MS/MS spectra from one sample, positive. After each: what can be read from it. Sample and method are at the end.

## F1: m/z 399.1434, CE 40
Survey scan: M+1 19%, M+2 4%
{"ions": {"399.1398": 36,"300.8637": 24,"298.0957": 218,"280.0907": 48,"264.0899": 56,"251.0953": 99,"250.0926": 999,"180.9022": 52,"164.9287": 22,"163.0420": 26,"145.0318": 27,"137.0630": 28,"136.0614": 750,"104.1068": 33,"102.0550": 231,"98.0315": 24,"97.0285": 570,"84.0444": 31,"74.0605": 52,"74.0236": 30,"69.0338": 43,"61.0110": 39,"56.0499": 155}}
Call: C15H23N6O5S, seen as [M]+. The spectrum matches S-adenosyl-L-methionine, C[S+](CCC(N)C(=O)O)CC1OC(n2cnc3c(N)ncnc32)C(O)C1O (MSI level 2). No standard was run, so an isomer is possible. Belongs to 5-deoxyribonucleosides. Elutes at 30 s.
Annotated peaks: 56.0499 = C3H6N+; 61.0110 = C2H5S+; 69.0338 = C4H5O+; 74.0236 = C2H4NO2+; 74.0605 = C3H8NO+; 84.0444 = C4H6NO+; 97.0285 = C5H5O2+; 102.0550 = C4H8NO2+; 145.0318 = C6H9O2S+; 163.0420 = C6H11O3S+; 264.0899 = C10H18NO5S+ (C5H5N5 lost)

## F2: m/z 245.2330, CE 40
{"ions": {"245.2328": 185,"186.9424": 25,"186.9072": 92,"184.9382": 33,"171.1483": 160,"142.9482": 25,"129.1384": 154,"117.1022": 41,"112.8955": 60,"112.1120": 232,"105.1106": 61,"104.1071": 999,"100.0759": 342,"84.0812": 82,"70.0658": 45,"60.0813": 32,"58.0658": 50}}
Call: C12H28N4O, seen as [M+H]+; assigned to N1-acetylspermine, CC(=O)NCCCNCCCCNCCCN. Likely class: Carboxylic acids and derivatives. Estimated probability 0.93. Elutes at 28 s.
Annotated peaks: 58.0658 = C3H8N+ (C9H21N3O lost); 70.0658 = C4H8N+ (C8H21N3O lost); 84.0812 = C5H10N+ (C7H19N3O lost); 100.0759 = C5H10NO+ (C7H19N3 lost); 104.1071 = C5H14NO+ (C7H15N3 lost); 112.1120 = C7H14N+ (C5H15N3O lost); 117.1022 = C5H13N2O+ (C7H16N2 lost); 129.1384 = C7H17N2+ (C5H12N2O lost); 171.1483 = C9H19N2O+ (C3H10N2 lost); 245.2328 = precursor
Possible structures for C12H28N4O [M+H]+ (probability): N1-acetylspermine, CC(=O)NCCCNCCCCNCCCN: 93%; CC(=O)NCCCCNCCCNCCCN: 4%; none of these: 3%

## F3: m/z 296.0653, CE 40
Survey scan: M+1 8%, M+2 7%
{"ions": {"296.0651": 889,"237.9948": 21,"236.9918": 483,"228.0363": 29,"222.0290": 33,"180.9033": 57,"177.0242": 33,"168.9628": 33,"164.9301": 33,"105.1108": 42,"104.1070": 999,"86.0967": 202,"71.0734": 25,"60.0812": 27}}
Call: C8H20NO6P, seen as [M+K]+; assigned to Glycero-3-phosphocholine, C[N+](C)(C)CCOP(=O)([O-])OCC(O)CO. Likely class: Glycerophospholipids. Estimated probability 0.94. Elutes at 28 s.
Annotated peaks: 86.0967 = C5H12N+; 104.1070 = C5H14NO+ choline; 236.9918 = C5H11KO6P+ (C3H9N lost); 296.0651 = precursor
Possible structures for C8H20NO6P [M+K]+ (probability): Glycero-3-phosphocholine, C[N+](C)(C)CCOP(=O)([O-])OCC(O)CO: 94%; none of these: 6%

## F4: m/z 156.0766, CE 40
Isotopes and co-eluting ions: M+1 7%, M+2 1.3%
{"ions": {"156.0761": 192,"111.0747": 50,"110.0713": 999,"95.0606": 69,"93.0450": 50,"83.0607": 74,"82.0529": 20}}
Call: [M+H]+ of histidine (C6H9N3O2); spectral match. c1(CC(N)C(=O)O)cnc[nH]1 No standard was run, so an isomer is possible. Compound class: Organic acids and derivatives / Carboxylic acids and derivatives. Elutes at 29 s.
Annotated peaks: 83.0607 = C4H7N2+ (C2H3NO2 lost); 93.0450 = C5H5N2+ (CH5NO2 lost); 95.0606 = C5H7N2+ (CH3NO2 lost); 110.0713 = C5H8N3+ histidine immonium; 156.0761 = precursor

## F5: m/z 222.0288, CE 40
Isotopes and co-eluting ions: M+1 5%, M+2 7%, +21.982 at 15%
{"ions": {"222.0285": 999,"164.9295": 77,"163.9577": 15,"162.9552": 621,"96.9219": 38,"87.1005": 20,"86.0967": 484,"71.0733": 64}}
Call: C5H14NO4P, seen as [M+K]+; assigned to Phosphocholine, C[N+](C)(C)CCOP(=O)([O-])O. Estimated probability 0.91. Elutes at 28 s.
Annotated peaks: 86.0967 = C5H12N+ (H2KO4P lost); 162.9552 = C2H5KO4P+ (C3H9N lost); 222.0285 = precursor
Possible structures for C5H14NO4P [M+K]+ (probability): Phosphocholine, C[N+](C)(C)CCOP(=O)([O-])O: 91%; none of these: 9%

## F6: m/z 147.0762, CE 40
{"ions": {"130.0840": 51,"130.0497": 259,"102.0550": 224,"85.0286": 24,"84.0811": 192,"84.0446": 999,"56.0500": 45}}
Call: [M+H]+ of Glutamine (C5H10N2O3); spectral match. N=C(O)CCC(N)C(=O)O Regioisomers cannot be ruled out by MS2. (Organic acids and derivatives / Carboxylic acids and derivatives). Elutes at 29 s.
Annotated peaks: 56.0500 = C3H6N+ (C2H5NO3 lost); 84.0446 = C4H6NO+ (CH5NO2 lost); 85.0286 = C4H5O2+ (CH6N2O lost); 102.0550 = C4H8NO2+ (CH3NO lost); 130.0497 = C5H8NO3+ (NH3 lost)

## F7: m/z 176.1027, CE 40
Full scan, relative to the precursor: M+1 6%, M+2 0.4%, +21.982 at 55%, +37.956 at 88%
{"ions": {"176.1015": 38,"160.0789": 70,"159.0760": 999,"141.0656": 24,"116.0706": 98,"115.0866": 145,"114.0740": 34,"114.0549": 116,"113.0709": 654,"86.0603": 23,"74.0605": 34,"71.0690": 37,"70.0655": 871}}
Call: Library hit: Citrulline; C6H13N3O3; [M+H]+; NC(=O)NCCCC(N)C(=O)O. A positional isomer or stereoisomer could give the same spectrum. Compound class: Organic acids and derivatives / Carboxylic acids and derivatives. Elutes at 30 s.
Annotated peaks: 70.0655 = C4H8N+ (C2H6N2O3 lost); 86.0603 = C4H8NO+ (C2H6N2O2 lost); 113.0709 = C5H9N2O+ (CH5NO2 lost); 114.0549 = C5H8NO2+ (CH6N2O lost); 115.0866 = C5H11N2O+ (CH3NO2 lost); 116.0706 = C5H10NO2+ (CH4N2O lost); 141.0656 = C6H9N2O2+ (H2O + NH3 lost); 159.0760 = C6H11N2O3+ (NH3 lost); 176.1015 = precursor

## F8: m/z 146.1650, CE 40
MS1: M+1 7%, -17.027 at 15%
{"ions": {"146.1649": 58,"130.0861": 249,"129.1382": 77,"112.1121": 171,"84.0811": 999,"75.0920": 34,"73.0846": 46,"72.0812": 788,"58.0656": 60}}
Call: [M+H]+ of spermidine (C7H19N3); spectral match. NCCCCNCCCN. Belongs to Organic nitrogen compounds > Organonitrogen compounds. Elutes at 26 s.
Annotated peaks: 58.0656 = C3H8N+ (C4H12N2 lost); 72.0812 = C4H10N+ (C3H10N2 lost); 75.0920 = C3H11N2+ (C4H9N lost); 129.1382 = C7H17N2+ (NH3 lost); 146.1649 = precursor

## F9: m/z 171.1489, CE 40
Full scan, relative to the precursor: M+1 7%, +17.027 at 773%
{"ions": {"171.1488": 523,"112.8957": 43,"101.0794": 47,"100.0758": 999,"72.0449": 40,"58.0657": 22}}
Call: C9H19N2O+; most likely C9H18N2O as [M+H]+. No structure assigned. Estimated probability 0.95. Elutes at 27 s.
Annotated peaks: 72.0449 = C3H6NO+ (C6H13N lost); 100.0758 = C5H10NO+ (C4H9N lost); 171.1488 = precursor
Possible structures for C9H18N2O [M+H]+ (probability): N-(3-pyrrolidin-1-ylpropyl)acetamide, CC(=O)NCCCN1CCCC1 (in silico): 16%; none of these: 84%

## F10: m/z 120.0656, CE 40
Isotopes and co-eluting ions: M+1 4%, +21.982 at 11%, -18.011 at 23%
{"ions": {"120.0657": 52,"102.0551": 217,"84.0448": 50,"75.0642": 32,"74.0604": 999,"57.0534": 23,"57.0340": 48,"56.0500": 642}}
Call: Ion formula C4H10NO3+; adduct and structure open. Likely class: Carboxylic acids and derivatives. Estimated probability 1.00. Elutes at 29 s.
Annotated peaks: 56.0500 = C3H6N+ (CH2O2 + H2O lost); 57.0340 = C3H5O+ (CH5NO2 lost); 74.0604 = C3H8NO+ (CH2O2 lost); 84.0448 = C4H6NO+ (2 H2O lost); 102.0551 = C4H8NO2+ (H2O lost); 120.0657 = precursor

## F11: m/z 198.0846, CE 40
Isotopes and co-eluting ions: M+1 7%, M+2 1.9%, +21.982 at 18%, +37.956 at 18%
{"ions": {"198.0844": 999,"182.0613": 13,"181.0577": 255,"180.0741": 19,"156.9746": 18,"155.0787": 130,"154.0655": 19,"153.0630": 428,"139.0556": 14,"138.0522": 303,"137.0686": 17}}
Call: [M+Na]+, C6H13N3O3, NC(=O)NCCCC(N)C(=O)O, Citrulline [level 2]. Class: Organic acids and derivatives > Carboxylic acids and derivatives. Elutes at 29 s.
Annotated peaks: 137.0686 = C5H10N2NaO+ (CH3NO2 lost); 138.0522 = C5H9NNaO2+ (CH4N2O lost); 153.0630 = C5H10N2NaO2+ (CH3NO lost); 155.0787 = C5H12N2NaO2+ (HNCO lost); 180.0741 = C6H11N3NaO2+ (H2O lost); 181.0577 = C6H10N2NaO3+ (NH3 lost); 198.0844 = precursor

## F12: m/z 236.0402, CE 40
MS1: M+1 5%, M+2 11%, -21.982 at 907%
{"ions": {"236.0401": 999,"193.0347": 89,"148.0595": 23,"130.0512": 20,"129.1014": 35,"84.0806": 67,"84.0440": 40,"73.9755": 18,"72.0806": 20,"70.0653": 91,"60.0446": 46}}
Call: Ion formula C6H12KN3NaO3+; adduct and structure open. Another ion of the same compound would help confirm this. Estimated probability 0.98. Elutes at 30 s.
Annotated peaks: 60.0446 = C2H6NO+ (C4H6KN2NaO2 lost); 70.0653 = C4H8N+ (C2H4KN2NaO3 lost); 72.0806 = C4H10N+ (C2H2KN2NaO3 lost); 84.0440 = C4H6NO+ (C2H6KN2NaO2 lost); 84.0806 = C5H10N+ (CH2KN2NaO3 lost); 193.0347 = C5H11KN2NaO2+ (HNCO lost); 236.0401 = precursor

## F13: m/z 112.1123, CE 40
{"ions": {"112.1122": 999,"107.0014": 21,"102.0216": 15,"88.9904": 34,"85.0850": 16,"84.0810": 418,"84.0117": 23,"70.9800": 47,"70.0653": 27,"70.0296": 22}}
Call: Ion formula C7H14N+; adduct and structure open. May be an in-source fragment. Estimated probability 1.00. Elutes at 26 s.
Annotated peaks: 70.0653 = C4H8N+ (C3H6 lost); 84.0810 = C5H10N+ (C2H4 lost); 112.1122 = precursor

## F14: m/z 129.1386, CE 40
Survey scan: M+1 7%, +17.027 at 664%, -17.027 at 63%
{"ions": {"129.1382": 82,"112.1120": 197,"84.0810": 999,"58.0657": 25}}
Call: Ion formula C7H17N2+; adduct and structure open. Likely class: Organonitrogen compounds. Estimated probability 1.00. Elutes at 26 s.
Annotated peaks: 84.0810 = C5H10N+ (C2H7N lost); 112.1120 = C7H14N+ (NH3 lost); 129.1382 = precursor

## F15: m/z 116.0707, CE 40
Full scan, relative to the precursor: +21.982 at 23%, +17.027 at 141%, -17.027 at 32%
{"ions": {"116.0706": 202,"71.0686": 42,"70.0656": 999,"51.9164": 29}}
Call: Ion formula C5H10NO2+; adduct and structure open. Likely class: Carboxylic acids and derivatives. Estimated probability 1.00. Elutes at 26 s.
Annotated peaks: 70.0656 = C4H8N+ (CH2O2 lost); 116.0706 = precursor
Possible structures for C5H9NO2 [M+H]+ (probability): Proline, O=C(O)C1CCCN1: 17%; 2-amino-3-methylbut-3-enoic acid, C=C(C)C(N)C(=O)O: 4%; none of these: 79%

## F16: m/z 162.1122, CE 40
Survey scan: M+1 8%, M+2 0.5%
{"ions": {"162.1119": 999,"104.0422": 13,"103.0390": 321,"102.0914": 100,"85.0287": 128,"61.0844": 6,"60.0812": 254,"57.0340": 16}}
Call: Ion formula C7H16NO3+; adduct and structure open. Estimated probability 1.00. Elutes at 30 s.
Annotated peaks: 57.0340 = C3H5O+ (C4H11NO2 lost); 60.0812 = C3H10N+ (C4H6O3 lost); 85.0287 = C4H5O2+ (C3H11NO lost); 102.0914 = C5H12NO+ (C2H4O2 lost); 103.0390 = C4H7O3+ (C3H9N lost); 162.1119 = precursor

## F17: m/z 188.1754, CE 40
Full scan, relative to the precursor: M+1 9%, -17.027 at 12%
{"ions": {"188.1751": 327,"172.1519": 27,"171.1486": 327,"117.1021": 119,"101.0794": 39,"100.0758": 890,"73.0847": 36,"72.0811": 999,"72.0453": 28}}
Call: [M+H]+ of N1-Acetylspermidine (C9H21N3O); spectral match. NCCCCNCCCNC(C)=O No standard was run, so an isomer is possible. Compound class: Organic acids and derivatives > Carboximidic acids and derivatives. Elutes at 28 s.
Annotated peaks: 72.0453 = C3H6NO+ (C6H16N2 lost); 72.0811 = C4H10N+ (C5H12N2O lost); 100.0758 = C5H10NO+ (C4H12N2 lost); 117.1021 = C5H13N2O+ (C4H9N lost); 171.1486 = C9H19N2O+ (NH3 lost); 188.1751 = precursor

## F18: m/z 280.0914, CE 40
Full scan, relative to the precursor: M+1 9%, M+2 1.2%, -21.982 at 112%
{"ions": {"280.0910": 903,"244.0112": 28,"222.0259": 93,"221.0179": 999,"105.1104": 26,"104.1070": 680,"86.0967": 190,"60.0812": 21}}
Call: [M+Na]+ of Glycero-3-phosphocholine (C8H20NO6P); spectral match. C[N+](C)(C)CCOP(=O)([O-])OCC(O)CO. (Lipids and lipid-like molecules > Glycerophospholipids). Elutes at 28 s.
Annotated peaks: 60.0812 = C3H10N+ protonated trimethylamine; 86.0967 = C5H12N+ (C3H8NaO6P lost); 104.1070 = C5H14NO+ choline; 221.0179 = C5H11NaO6P+ (C3H9N lost); 280.0910 = precursor

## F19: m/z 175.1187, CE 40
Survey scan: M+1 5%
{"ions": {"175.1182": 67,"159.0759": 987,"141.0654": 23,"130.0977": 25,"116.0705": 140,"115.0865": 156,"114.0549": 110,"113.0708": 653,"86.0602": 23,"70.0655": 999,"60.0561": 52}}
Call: Ion formula C6H15N4O2+; adduct and structure open. Likely class: Carboxylic acids and derivatives. May be an in-source fragment. Estimated probability 1.00. Elutes at 29 s.
Annotated peaks: 70.0655 = C4H8N+ (C2H7N3O2 lost); 113.0708 = C5H9N2O+ (CH6N2O lost); 114.0549 = C5H8NO2+ (CH7N3 lost); 115.0865 = C5H11N2O+ (CH4N2O lost); 116.0705 = C5H10NO2+ (CH5N3 lost); 175.1182 = precursor

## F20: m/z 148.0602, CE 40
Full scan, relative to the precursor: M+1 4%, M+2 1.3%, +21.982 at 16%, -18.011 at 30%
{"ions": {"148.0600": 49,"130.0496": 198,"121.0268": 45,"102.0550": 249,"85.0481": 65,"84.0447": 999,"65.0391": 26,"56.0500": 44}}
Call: [M+H]+ of glutamic acid (C5H9NO4); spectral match. C(N)(CCC(=O)O)C(=O)O. Belongs to Carboxylic acids and derivatives. Elutes at 29 s.
Annotated peaks: 56.0500 = C3H6N+ (C2H4O4 lost); 84.0447 = C4H6NO+ (CH2O2 + H2O lost); 102.0550 = C4H8NO2+ (CH2O2 lost); 130.0496 = C5H8NO3+ (H2O lost); 148.0600 = precursor

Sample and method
Species: Homo sapiens
Acquired on: Thermo Orbitrap Exploris 120
Preparation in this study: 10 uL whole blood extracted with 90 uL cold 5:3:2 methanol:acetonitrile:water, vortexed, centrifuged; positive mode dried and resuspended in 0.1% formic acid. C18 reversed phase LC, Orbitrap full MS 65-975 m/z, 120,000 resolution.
Material: whole blood
Method: positive ion mode, C18
Sample: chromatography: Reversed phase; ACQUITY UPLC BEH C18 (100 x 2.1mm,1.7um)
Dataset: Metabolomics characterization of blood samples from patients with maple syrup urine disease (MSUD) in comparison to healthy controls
